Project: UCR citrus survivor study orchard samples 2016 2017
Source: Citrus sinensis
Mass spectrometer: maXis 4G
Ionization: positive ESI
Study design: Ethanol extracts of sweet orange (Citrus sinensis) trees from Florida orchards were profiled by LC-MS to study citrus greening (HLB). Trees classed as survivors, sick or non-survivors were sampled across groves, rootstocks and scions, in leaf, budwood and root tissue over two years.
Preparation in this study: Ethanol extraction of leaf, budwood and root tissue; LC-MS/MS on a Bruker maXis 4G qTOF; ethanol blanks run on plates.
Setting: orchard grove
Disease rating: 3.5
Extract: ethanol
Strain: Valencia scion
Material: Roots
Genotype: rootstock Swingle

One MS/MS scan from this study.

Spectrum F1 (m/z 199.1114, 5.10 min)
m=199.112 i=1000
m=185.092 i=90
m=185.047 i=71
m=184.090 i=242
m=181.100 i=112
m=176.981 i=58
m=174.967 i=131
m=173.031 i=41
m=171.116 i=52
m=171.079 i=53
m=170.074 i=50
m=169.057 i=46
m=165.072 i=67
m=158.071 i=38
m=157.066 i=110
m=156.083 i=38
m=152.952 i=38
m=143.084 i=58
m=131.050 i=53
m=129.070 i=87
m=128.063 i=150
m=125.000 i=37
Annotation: The ion is C14H15O+.
Peak assignments: 199.112: C14H15O+ (precursor); 181.100: C14H13+; 171.116: C13H15+; 171.079: C12H11O+; 157.066: C11H9O+; 143.084: C11H11+; 131.050: C9H7O+; 129.070: C10H9+
Structure candidates for C14H14O [M+H]+, most likely first: 2,3-dimethyl-1,4-dihydrodibenzofuran, CC1=C(C)Cc2c(oc3ccccc23)C1: 4%; 3,8-dimethyl-2,3-dihydrodibenzofuran, Cc1ccc2oc3c(c2c1)=CCC(C)C=3: 3%; 7-ethyl-9H-benzo[7]annulene-2-carbaldehyde, CCC1=CCc2cc(C=O)ccc2C=C1: 3%; none of these: 90%
